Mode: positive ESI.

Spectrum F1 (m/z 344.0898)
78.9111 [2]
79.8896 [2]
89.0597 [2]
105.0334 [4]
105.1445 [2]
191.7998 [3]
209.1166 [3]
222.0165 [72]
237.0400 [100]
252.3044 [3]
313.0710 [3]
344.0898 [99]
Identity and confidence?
Composition C19H15NNaO4+; not identified further. Another ion of the same compound would help confirm this. Confidence 0.98. Eluted at 204 s.
Peak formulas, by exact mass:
- 237.0400 = C12H8NNaO3+•
- 344.0898 = C19H15NNaO4+ precursor

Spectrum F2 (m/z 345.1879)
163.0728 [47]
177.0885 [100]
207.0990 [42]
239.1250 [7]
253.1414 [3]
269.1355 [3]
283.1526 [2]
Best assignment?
No annotation. Eluted at 208 s.

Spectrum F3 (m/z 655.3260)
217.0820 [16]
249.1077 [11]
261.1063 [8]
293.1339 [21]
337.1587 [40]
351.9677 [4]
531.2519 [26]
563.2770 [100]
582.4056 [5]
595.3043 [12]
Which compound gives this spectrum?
Unassigned. Eluted at 210 s.

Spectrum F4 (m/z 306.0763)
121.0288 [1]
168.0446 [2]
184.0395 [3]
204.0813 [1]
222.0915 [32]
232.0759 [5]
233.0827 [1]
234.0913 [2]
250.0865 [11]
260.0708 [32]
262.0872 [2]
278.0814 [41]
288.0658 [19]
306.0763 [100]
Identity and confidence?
Composition C18H12NO4+; not identified further. Confidence 1.00. Eluted at 210 s.
Peak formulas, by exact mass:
- 168.0446 = C11H6NO+
- 184.0395 = C11H6NO2+
- 222.0915 = C15H12NO+ (C3O3 lost)
- 232.0759 = C16H10NO+ (C2H2O3 lost)
- 234.0913 = C16H12NO+ (C2O3 lost)
- 250.0865 = C16H12NO2+ (C2O2 lost)
- 260.0708 = C17H10NO2+ (CH2O2 lost)
- 278.0814 = C17H12NO3+ (CO lost)
- 288.0658 = C18H10NO3+ (H2O lost)
- 306.0763 = C18H12NO4+ precursor

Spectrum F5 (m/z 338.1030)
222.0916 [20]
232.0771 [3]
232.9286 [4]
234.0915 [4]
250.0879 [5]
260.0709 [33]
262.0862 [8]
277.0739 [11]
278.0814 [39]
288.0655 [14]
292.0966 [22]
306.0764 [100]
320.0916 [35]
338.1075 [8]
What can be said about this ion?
C19H16NO5+; most likely C19H15NO5 as [M+H]+. No structure assigned. Confidence 0.87. Eluted at 211 s.
Peak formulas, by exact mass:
- 222.0916 = C15H12NO+
- 260.0709 = C17H10NO2+ (C2H6O3 lost)
- 262.0862 = C17H12NO2+ (C2H4O3 lost)
- 277.0739 = C17H11NO3+•
- 278.0814 = C17H12NO3+ (C2H4O2 lost)
- 288.0655 = C18H10NO3+ (CH6O2 lost)
- 292.0966 = C18H14NO3+ (CH2O2 lost)
- 306.0764 = C18H12NO4+ (CH4O lost)
- 320.0916 = C19H14NO4+ (H2O lost)
Ranked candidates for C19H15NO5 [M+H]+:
- COC(=O)C(=Cc1ccc(O)cc1)c1[nH]c2ccccc2c1C(=O)O (0.10)
- other (0.90)

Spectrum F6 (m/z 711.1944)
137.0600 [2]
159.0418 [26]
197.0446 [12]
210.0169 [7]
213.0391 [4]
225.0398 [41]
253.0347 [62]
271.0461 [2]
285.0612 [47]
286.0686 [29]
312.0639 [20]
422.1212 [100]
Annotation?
Not annotated. Eluted at 230 s.

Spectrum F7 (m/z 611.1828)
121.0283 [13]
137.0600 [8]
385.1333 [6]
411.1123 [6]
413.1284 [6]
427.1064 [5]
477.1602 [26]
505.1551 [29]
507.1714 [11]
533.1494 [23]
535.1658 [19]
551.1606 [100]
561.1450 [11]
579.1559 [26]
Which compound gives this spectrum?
Formula only (level 4): ion C24H35O18+; adduct uncertain. Eluted at 235 s.
Peak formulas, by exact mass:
- 121.0283 = C7H5O2+
- 137.0600 = C8H9O2+
- 385.1333 = C14H25O12+
- 411.1123 = C15H23O13+
- 413.1284 = C15H25O13+
- 477.1602 = C20H29O13+
- 505.1551 = C21H29O14+
- 507.1714 = C21H31O14+
- 533.1494 = C22H29O15+ (C2H6O3 lost)
- 535.1658 = C22H31O15+ (C2H4O3 lost)
- 551.1606 = C22H31O16+ (C2H4O2 lost)
- 561.1450 = C23H29O16+ (CH6O2 lost)
- 579.1559 = C23H31O17+ (CH4O lost)

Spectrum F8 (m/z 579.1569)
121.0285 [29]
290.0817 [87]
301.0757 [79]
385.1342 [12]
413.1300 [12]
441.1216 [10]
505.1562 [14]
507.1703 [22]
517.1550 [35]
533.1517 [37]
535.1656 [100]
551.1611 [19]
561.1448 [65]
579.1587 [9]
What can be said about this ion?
Composition C36H23N2O6+; not identified further. Confidence 0.94. Eluted at 237 s.
Peak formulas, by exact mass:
- 121.0285 = C7H5O2+
- 290.0817 = C18H12NO3+
- 385.1342 = C27H17N2O+
- 413.1300 = C28H17N2O2+
- 505.1562 = C34H21N2O3+ (C2H2O3 lost)
- 507.1703 = C34H23N2O3+ (C2O3 lost)
- 517.1550 = C35H21N2O3+ (CH2O3 lost)
- 533.1517 = C35H21N2O4+ (CH2O2 lost)
- 535.1656 = C35H23N2O4+ (CO2 lost)
- 551.1611 = C35H23N2O5+ (CO lost)
- 561.1448 = C36H21N2O5+ (H2O lost)
- 579.1587 = C36H23N2O6+ precursor

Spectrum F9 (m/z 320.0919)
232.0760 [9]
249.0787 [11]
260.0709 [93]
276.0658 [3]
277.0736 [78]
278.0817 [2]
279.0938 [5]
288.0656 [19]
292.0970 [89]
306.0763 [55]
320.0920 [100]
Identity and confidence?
Composition C19H14NO4+; not identified further. Confidence 1.00. Eluted at 237 s.
Peak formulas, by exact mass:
- 232.0760 = C16H10NO+ (C3H4O3 lost)
- 249.0787 = C16H11NO2+•
- 260.0709 = C17H10NO2+ (C2H4O2 lost)
- 277.0736 = C17H11NO3+•
- 288.0656 = C18H10NO3+ (CH4O lost)
- 292.0970 = C18H14NO3+ (CO lost)
- 306.0763 = C18H12NO4+ (CH2 lost)
- 320.0920 = C19H14NO4+ precursor

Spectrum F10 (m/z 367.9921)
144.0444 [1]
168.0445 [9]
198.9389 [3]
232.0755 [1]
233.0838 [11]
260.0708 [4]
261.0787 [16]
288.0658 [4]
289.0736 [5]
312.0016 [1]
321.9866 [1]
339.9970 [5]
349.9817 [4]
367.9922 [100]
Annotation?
C18H11BrNO3+; most likely C18H10BrNO3 as [M+H]+. No structure assigned. Confidence 1.00. Eluted at 247 s.
Peak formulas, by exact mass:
- 144.0444 = C9H6NO+
- 168.0445 = C11H6NO+
- 198.9389 = C7H4BrO2+
- 232.0755 = C16H10NO+
- 233.0838 = C16H11NO+•
- 260.0708 = C17H10NO2+
- 261.0787 = C17H11NO2+•
- 288.0658 = C18H10NO3+ (HBr lost)
- 289.0736 = C18H11NO3+•
- 312.0016 = C16H11BrNO+ (C2O2 lost)
- 321.9866 = C17H9BrNO+ (CH2O2 lost)
- 339.9970 = C17H11BrNO2+ (CO lost)
- 349.9817 = C18H9BrNO2+ (H2O lost)
- 367.9922 = C18H11BrNO3+ precursor
Ranked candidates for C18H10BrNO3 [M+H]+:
- 3-[(6-bromo-4-oxochromen-3-yl)methylidene]-1H-indol-2-one, O=C1Nc2ccccc2C1=Cc1coc2ccc(Br)cc2c1=O (0.18)
- 5-bromo-2-(3-hydroxyquinolin-2-yl)indene-1,3-dione, O=C1c2ccc(Br)cc2C(=O)C1c1nc2ccccc2cc1O (0.12)
- C.I. Disperse Yellow 64, O=C1c2ccccc2C(=O)C1c1nc2ccccc2c(Br)c1O (0.03)
- other (0.67)

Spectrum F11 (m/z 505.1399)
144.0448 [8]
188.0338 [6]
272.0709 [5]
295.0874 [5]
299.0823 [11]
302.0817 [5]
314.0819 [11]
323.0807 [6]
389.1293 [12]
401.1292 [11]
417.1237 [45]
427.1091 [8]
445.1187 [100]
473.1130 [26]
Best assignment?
C30H21N2O6+; most likely C30H20N2O6 as [M+H]+. No structure assigned. Confidence 0.93. Eluted at 252 s.
Peak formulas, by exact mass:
- 144.0448 = C9H6NO+
- 188.0338 = C10H6NO3+
- 272.0709 = C18H10NO2+
- 295.0874 = C20H11N2O+
- 299.0823 = C19H11N2O2+
- 302.0817 = C19H12NO3+
- 314.0819 = C20H12NO3+
- 323.0807 = C21H11N2O2+
- 389.1293 = C26H17N2O2+
- 401.1292 = C27H17N2O2+
- 417.1237 = C27H17N2O3+ (C3H4O3 lost)
- 427.1091 = C28H15N2O3+ (C2H6O3 lost)
- 445.1187 = C28H17N2O4+ (C2H4O2 lost)
- 473.1130 = C29H17N2O5+ (CH4O lost)

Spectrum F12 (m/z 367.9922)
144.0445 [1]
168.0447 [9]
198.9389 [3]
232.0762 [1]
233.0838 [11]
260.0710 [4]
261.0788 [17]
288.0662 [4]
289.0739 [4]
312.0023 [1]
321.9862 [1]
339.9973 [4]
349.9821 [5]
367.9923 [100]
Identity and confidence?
C18H11BrNO3+; most likely C18H10BrNO3 as [M+H]+. No structure assigned. Confidence 1.00. Eluted at 253 s.
Peak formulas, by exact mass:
- 144.0445 = C9H6NO+
- 168.0447 = C11H6NO+
- 198.9389 = C7H4BrO2+
- 232.0762 = C16H10NO+
- 233.0838 = C16H11NO+•
- 260.0710 = C17H10NO2+
- 261.0788 = C17H11NO2+•
- 288.0662 = C18H10NO3+ (HBr lost)
- 289.0739 = C18H11NO3+•
- 312.0023 = C16H11BrNO+ (C2O2 lost)
- 321.9862 = C17H9BrNO+ (CH2O2 lost)
- 339.9973 = C17H11BrNO2+ (CO lost)
- 349.9821 = C18H9BrNO2+ (H2O lost)
- 367.9923 = C18H11BrNO3+ precursor
Ranked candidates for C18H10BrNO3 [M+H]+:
- 3-[(6-bromo-4-oxochromen-3-yl)methylidene]-1H-indol-2-one, O=C1Nc2ccccc2C1=Cc1coc2ccc(Br)cc2c1=O (0.18)
- 5-bromo-2-(3-hydroxyquinolin-2-yl)indene-1,3-dione, O=C1c2ccc(Br)cc2C(=O)C1c1nc2ccccc2cc1O (0.12)
- C.I. Disperse Yellow 64, O=C1c2ccccc2C(=O)C1c1nc2ccccc2c(Br)c1O (0.03)
- other (0.67)

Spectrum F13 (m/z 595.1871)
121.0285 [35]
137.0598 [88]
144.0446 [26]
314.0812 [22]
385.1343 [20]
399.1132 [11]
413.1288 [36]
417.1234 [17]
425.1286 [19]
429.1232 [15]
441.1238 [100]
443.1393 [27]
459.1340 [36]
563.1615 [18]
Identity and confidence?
C37H27N2O6+; most likely C37H26N2O6 as [M+H]+. No structure assigned. Class: Indoles and derivatives. Confidence 0.93. Eluted at 257 s.
Peak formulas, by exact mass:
- 121.0285 = C7H5O2+
- 137.0598 = C8H9O2+
- 144.0446 = C9H6NO+
- 314.0812 = C20H12NO3+
- 385.1343 = C27H17N2O+
- 399.1132 = C27H15N2O2+
- 413.1288 = C28H17N2O2+
- 417.1234 = C27H17N2O3+
- 425.1286 = C29H17N2O2+
- 429.1232 = C28H17N2O3+
- 441.1238 = C29H17N2O3+
- 443.1393 = C29H19N2O3+
- 459.1340 = C29H19N2O4+
- 563.1615 = C36H23N2O5+ (CH4O lost)

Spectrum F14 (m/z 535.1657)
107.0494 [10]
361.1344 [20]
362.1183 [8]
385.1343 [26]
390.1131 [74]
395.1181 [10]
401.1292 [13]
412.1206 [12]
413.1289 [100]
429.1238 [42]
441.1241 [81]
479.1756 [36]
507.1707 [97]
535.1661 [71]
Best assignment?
C35H23N2O4+; most likely C35H22N2O4 as [M+H]+. No structure assigned. Confidence 0.94. Eluted at 260 s.
Peak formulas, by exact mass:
- 107.0494 = C7H7O+
- 361.1344 = C25H17N2O+
- 362.1183 = C25H16NO2+
- 385.1343 = C27H17N2O+
- 390.1131 = C26H16NO3+
- 395.1181 = C28H15N2O+
- 401.1292 = C27H17N2O2+
- 412.1206 = C28H16N2O2+•
- 413.1289 = C28H17N2O2+
- 429.1238 = C28H17N2O3+
- 441.1241 = C29H17N2O3+ (C6H6O lost)
- 479.1756 = C33H23N2O2+ (C2O2 lost)
- 507.1707 = C34H23N2O3+ (CO lost)
- 535.1661 = C35H23N2O4+ precursor
Ranked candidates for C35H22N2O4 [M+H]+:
- O=C1C(=Cc2ccc(O)cc2)c2[nH]c3ccccc3c2C1=C1C(=O)C(c2ccc(O)cc2)c2[nH]c3ccccc3c21 (in silico) (0.14)
- other (0.86)

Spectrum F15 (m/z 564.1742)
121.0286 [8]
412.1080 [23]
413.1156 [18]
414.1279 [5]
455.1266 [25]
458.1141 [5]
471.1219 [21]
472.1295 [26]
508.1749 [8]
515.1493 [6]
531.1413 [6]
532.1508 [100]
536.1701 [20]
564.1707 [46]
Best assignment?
Unassigned. Eluted at 261 s.

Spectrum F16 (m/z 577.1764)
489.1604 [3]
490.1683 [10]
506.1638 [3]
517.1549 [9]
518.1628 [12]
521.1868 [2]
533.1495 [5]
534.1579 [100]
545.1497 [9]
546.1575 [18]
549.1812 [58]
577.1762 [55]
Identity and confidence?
Composition C37H25N2O5+; not identified further. Another ion of the same compound would help confirm this. Confidence 0.93. Eluted at 263 s.
Peak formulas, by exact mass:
- 490.1683 = C34H22N2O2+•
- 517.1549 = C35H21N2O3+ (C2H4O2 lost)
- 518.1628 = C35H22N2O3+•
- 533.1495 = C35H21N2O4+ (C2H4O lost)
- 534.1579 = C35H22N2O4+•
- 545.1497 = C36H21N2O4+ (CH4O lost)
- 546.1575 = C36H22N2O4+•
- 549.1812 = C36H25N2O4+ (CO lost)
- 577.1762 = C37H25N2O5+ precursor

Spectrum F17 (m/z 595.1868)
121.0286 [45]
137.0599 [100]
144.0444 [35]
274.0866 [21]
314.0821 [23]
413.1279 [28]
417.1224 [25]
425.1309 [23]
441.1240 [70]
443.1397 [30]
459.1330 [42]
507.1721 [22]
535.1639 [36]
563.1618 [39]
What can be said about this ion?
C37H27N2O6+; most likely C37H26N2O6 as [M+H]+. No structure assigned. Class: Indoles and derivatives. Confidence 0.92. Eluted at 263 s.
Peak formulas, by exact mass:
- 121.0286 = C7H5O2+
- 137.0599 = C8H9O2+
- 144.0444 = C9H6NO+
- 274.0866 = C18H12NO2+
- 314.0821 = C20H12NO3+
- 413.1279 = C28H17N2O2+
- 417.1224 = C27H17N2O3+
- 441.1240 = C29H17N2O3+
- 443.1397 = C29H19N2O3+
- 459.1330 = C29H19N2O4+
- 507.1721 = C34H23N2O3+ (C3H4O3 lost)
- 535.1639 = C35H23N2O4+ (C2H4O2 lost)
- 563.1618 = C36H23N2O5+ (CH4O lost)

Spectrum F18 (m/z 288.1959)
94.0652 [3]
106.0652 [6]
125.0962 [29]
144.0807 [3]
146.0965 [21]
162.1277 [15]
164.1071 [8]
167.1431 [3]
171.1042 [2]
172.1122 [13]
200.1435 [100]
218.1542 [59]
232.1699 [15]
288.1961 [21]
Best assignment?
Composition C18H26NO2+; not identified further. Confidence 0.99. Eluted at 271 s.
Peak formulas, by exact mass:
- 106.0652 = C7H8N+
- 125.0962 = C8H13O+
- 146.0965 = C10H12N+
- 162.1277 = C11H16N+
- 164.1071 = C10H14NO+
- 172.1122 = C12H14N+
- 200.1435 = C14H18N+ (C4H8O2 lost)
- 218.1542 = C14H20NO+ (C4H6O lost)
- 232.1699 = C15H22NO+ (C3H4O lost)
- 288.1961 = C18H26NO2+ precursor

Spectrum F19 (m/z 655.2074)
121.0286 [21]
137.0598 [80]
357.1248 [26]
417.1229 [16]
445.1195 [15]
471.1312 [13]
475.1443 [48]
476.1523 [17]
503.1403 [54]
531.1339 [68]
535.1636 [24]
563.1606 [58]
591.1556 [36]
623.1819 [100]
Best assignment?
C39H31N2O8+; most likely C39H30N2O8 as [M+H]+. No structure assigned. Confidence 0.96. Eluted at 273 s.
Peak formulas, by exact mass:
- 121.0286 = C7H5O2+
- 137.0598 = C8H9O2+
- 357.1248 = C22H17N2O3+
- 417.1229 = C27H17N2O3+
- 445.1195 = C28H17N2O4+
- 471.1312 = C27H21NO7+•
- 475.1443 = C33H19N2O2+
- 476.1523 = C33H20N2O2+•
- 503.1403 = C34H19N2O3+
- 531.1339 = C32H21NO7+•
- 535.1636 = C32H25NO7+•
- 563.1606 = C36H23N2O5+ (C3H8O3 lost)
- 591.1556 = C37H23N2O6+ (C2H8O2 lost)
- 623.1819 = C38H27N2O7+ (CH4O lost)

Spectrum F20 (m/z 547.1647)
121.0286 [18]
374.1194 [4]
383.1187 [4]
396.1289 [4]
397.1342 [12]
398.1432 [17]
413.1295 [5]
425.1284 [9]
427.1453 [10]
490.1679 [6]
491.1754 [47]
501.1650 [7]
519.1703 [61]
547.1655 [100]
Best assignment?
Unknown. Eluted at 278 s.

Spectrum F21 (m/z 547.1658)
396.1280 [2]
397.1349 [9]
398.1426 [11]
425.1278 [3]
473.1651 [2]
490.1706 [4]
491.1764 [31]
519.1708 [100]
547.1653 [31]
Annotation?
Precursor ion composition C23H31O15+; no structure assigned. Eluted at 290 s.
Peak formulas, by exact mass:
- 397.1349 = C15H25O12+
- 491.1764 = C21H31O13+ (C2O2 lost)
- 519.1708 = C22H31O14+ (CO lost)
- 547.1653 = C23H31O15+ precursor

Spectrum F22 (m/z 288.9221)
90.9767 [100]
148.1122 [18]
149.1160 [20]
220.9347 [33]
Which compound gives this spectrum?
Not annotated. Eluted at 304 s.

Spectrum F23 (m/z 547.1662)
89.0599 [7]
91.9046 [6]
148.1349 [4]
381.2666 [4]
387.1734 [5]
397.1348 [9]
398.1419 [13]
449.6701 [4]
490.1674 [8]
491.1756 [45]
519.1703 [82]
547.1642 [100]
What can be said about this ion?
Formula C23H30O15 ([M+H]+), rings plus double bonds: 9. No structure assigned. Eluted at 316 s.
Peak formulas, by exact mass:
- 89.0599 = C4H9O2+
- 397.1348 = C15H25O12+
- 491.1756 = C21H31O13+ (C2O2 lost)
- 519.1703 = C22H31O14+ (CO lost)
- 547.1642 = C23H31O15+ precursor

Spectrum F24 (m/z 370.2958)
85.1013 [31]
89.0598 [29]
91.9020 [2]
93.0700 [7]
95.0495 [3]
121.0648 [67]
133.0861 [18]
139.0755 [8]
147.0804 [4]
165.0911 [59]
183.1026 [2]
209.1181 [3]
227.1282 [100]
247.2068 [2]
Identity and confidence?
C21H40NO4+; most likely C21H36O4 as [M+NH4]+. No structure assigned. Class: Phenol ethers. Confidence 0.99. Eluted at 333 s.
Peak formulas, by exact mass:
- 85.1013 = C6H13+
- 93.0700 = C7H9+
- 121.0648 = C8H9O+
- 139.0755 = C8H11O2+
- 147.0804 = C10H11O+
- 165.0911 = C10H13O2+
- 227.1282 = C12H19O4+
Ranked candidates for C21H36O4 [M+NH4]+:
- CCCCCCC(C)(C)c1ccc(OCCOCCOCCO)cc1 (0.29)
- other (0.71)

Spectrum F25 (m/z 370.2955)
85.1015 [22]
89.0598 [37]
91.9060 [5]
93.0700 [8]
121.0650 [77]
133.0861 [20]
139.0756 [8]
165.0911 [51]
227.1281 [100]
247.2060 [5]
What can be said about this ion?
C21H40NO4+; most likely C21H36O4 as [M+NH4]+. No structure assigned. Class: Phenol ethers. Confidence 0.99. Eluted at 344 s.
Peak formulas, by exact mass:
- 85.1015 = C6H13+
- 93.0700 = C7H9+
- 121.0650 = C8H9O+
- 139.0756 = C8H11O2+
- 165.0911 = C10H13O2+
- 227.1281 = C12H19O4+
Ranked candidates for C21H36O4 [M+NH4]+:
- CCCCCCC(C)(C)c1ccc(OCCOCCOCCO)cc1 (0.29)
- other (0.71)

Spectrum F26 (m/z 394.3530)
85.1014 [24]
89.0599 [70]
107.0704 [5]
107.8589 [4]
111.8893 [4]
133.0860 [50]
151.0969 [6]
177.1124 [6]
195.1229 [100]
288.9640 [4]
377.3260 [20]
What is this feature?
C21H48NO5+; most likely C21H44O5 as [M+NH4]+. No structure assigned. Class: Organooxygen compounds. Confidence 0.96. Eluted at 355 s.
Peak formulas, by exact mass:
- 85.1014 = C6H13+
- 107.0704 = C4H11O3+
- 151.0969 = C6H15O4+
- 195.1229 = C8H19O5+
- 377.3260 = C21H45O5+ (NH3 lost)
Ranked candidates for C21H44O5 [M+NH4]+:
- 2-[2-[2-(2-tridecoxyethoxy)ethoxy]ethoxy]ethanol, CCCCCCCCCCCCCOCCOCCOCCOCCO (0.13)
- 2-[2-[2-(2-tridecan-7-yloxyethoxy)ethoxy]ethoxy]ethanol, CCCCCCC(CCCCCC)OCCOCCOCCOCCO (0.06)
- CCCCCCCCCCCC(C)OCCOCCOCCOCCO (in silico) (0.04)
- other (0.77)

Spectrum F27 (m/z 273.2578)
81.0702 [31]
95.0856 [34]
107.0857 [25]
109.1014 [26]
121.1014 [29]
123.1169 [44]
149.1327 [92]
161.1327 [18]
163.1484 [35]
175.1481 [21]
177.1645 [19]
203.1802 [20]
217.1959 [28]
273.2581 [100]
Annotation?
Composition C20H33+; not identified further. Confidence 1.00. Eluted at 356 s.
Peak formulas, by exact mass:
- 81.0702 = C6H9+
- 95.0856 = C7H11+
- 107.0857 = C8H11+
- 109.1014 = C8H13+
- 121.1014 = C9H13+
- 123.1169 = C9H15+
- 149.1327 = C11H17+
- 161.1327 = C12H17+
- 163.1484 = C12H19+
- 175.1481 = C13H19+ (C7H14 lost)
- 177.1645 = C13H21+ (C7H12 lost)
- 203.1802 = C15H23+ (C5H10 lost)
- 217.1959 = C16H25+ (C4H8 lost)
- 273.2581 = C20H33+ precursor

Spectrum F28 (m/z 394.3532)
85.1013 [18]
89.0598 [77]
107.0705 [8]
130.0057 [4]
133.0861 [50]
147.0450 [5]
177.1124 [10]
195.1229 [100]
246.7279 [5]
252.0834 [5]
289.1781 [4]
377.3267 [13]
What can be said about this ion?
C21H48NO5+; most likely C21H44O5 as [M+NH4]+. No structure assigned. Class: Organooxygen compounds. Confidence 0.96. Eluted at 365 s.
Peak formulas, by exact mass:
- 85.1013 = C6H13+
- 107.0705 = C4H11O3+
- 195.1229 = C8H19O5+
- 377.3267 = C21H45O5+ (NH3 lost)
Ranked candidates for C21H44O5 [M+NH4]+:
- 2-[2-[2-(2-tridecoxyethoxy)ethoxy]ethoxy]ethanol, CCCCCCCCCCCCCOCCOCCOCCOCCO (0.13)
- 2-[2-[2-(2-tridecan-7-yloxyethoxy)ethoxy]ethoxy]ethanol, CCCCCCC(CCCCCC)OCCOCCOCCOCCO (0.06)
- CCCCCCCCCCCC(C)OCCOCCOCCOCCO (in silico) (0.04)
- other (0.77)

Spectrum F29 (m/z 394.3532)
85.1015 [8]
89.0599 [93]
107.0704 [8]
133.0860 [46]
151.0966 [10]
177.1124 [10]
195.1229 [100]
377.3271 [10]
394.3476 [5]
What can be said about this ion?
C21H48NO5+; most likely C21H44O5 as [M+NH4]+. No structure assigned. Class: Organooxygen compounds. Confidence 0.98. Eluted at 371 s.
Peak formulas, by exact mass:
- 85.1015 = C6H13+
- 107.0704 = C4H11O3+
- 151.0966 = C6H15O4+
- 195.1229 = C8H19O5+
- 377.3271 = C21H45O5+ (NH3 lost)
Ranked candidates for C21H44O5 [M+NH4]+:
- 2-[2-[2-(2-tridecoxyethoxy)ethoxy]ethoxy]ethanol, CCCCCCCCCCCCCOCCOCCOCCOCCO (0.13)
- 2-[2-[2-(2-tridecan-7-yloxyethoxy)ethoxy]ethoxy]ethanol, CCCCCCC(CCCCCC)OCCOCCOCCOCCO (0.06)
- CCCCCCCCCCCC(C)OCCOCCOCCOCCO (in silico) (0.04)
- other (0.77)

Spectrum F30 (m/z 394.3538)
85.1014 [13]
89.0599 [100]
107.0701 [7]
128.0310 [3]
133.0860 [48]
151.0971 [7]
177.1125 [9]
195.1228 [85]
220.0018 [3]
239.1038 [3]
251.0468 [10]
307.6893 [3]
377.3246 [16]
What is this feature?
C21H48NO5+; most likely C21H44O5 as [M+NH4]+. No structure assigned. Class: Organooxygen compounds. Confidence 0.96. Eluted at 381 s.
Peak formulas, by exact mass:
- 85.1014 = C6H13+
- 107.0701 = C4H11O3+
- 151.0971 = C6H15O4+
- 195.1228 = C8H19O5+
Ranked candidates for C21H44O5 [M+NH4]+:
- 2-[2-[2-(2-tridecoxyethoxy)ethoxy]ethoxy]ethanol, CCCCCCCCCCCCCOCCOCCOCCOCCO (0.13)
- 2-[2-[2-(2-tridecan-7-yloxyethoxy)ethoxy]ethoxy]ethanol, CCCCCCC(CCCCCC)OCCOCCOCCOCCO (0.06)
- CCCCCCCCCCCC(C)OCCOCCOCCOCCO (in silico) (0.04)
- other (0.77)

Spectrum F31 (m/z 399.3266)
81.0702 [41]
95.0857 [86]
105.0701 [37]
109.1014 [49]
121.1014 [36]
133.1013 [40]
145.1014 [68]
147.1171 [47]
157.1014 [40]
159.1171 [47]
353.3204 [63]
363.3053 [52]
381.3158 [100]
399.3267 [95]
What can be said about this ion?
Composition C27H43O2+; not identified further. Class: Steroids and steroid derivatives. Confidence 0.99. Eluted at 400 s.
Peak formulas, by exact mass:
- 81.0702 = C6H9+
- 95.0857 = C7H11+
- 105.0701 = C8H9+
- 109.1014 = C8H13+
- 121.1014 = C9H13+
- 133.1013 = C10H13+
- 145.1014 = C11H13+
- 147.1171 = C11H15+
- 157.1014 = C12H13+
- 159.1171 = C12H15+
- 353.3204 = C26H41+ (CH2O2 lost)
- 363.3053 = C27H39+ (2 H2O lost)
- 381.3158 = C27H41O+ (H2O lost)
- 399.3267 = C27H43O2+ precursor

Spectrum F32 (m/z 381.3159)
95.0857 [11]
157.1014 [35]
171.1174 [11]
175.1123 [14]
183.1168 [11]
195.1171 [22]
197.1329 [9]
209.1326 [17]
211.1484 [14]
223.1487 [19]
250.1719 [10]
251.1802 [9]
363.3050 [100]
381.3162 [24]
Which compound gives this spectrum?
Composition C27H41O+; not identified further. Confidence 0.99. Eluted at 400 s.
Peak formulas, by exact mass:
- 95.0857 = C7H11+
- 157.1014 = C12H13+
- 171.1174 = C13H15+
- 175.1123 = C12H15O+
- 183.1168 = C14H15+
- 195.1171 = C15H15+
- 197.1329 = C15H17+
- 209.1326 = C16H17+
- 211.1484 = C16H19+
- 223.1487 = C17H19+
- 250.1719 = C19H22+•
- 251.1802 = C19H23+
- 363.3050 = C27H39+ (H2O lost)
- 381.3162 = C27H41O+ precursor

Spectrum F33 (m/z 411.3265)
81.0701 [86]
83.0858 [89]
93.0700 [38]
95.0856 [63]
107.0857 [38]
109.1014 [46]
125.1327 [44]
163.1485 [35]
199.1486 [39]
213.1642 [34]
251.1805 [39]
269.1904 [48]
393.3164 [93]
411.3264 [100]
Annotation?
Composition C28H43O2+; not identified further. Confidence 1.00. Eluted at 409 s.
Peak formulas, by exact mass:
- 81.0701 = C6H9+
- 83.0858 = C6H11+
- 93.0700 = C7H9+
- 95.0856 = C7H11+
- 107.0857 = C8H11+
- 109.1014 = C8H13+
- 125.1327 = C9H17+
- 163.1485 = C12H19+
- 199.1486 = C15H19+
- 213.1642 = C16H21+
- 251.1805 = C19H23+
- 269.1904 = C19H25O+
- 393.3164 = C28H41O+ (H2O lost)
- 411.3264 = C28H43O2+ precursor

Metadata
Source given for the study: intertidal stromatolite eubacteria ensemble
Mass spectrometer: Q Exactive
Preparation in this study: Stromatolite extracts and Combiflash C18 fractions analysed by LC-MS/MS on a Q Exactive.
Setting: intertidal pool
Dataset: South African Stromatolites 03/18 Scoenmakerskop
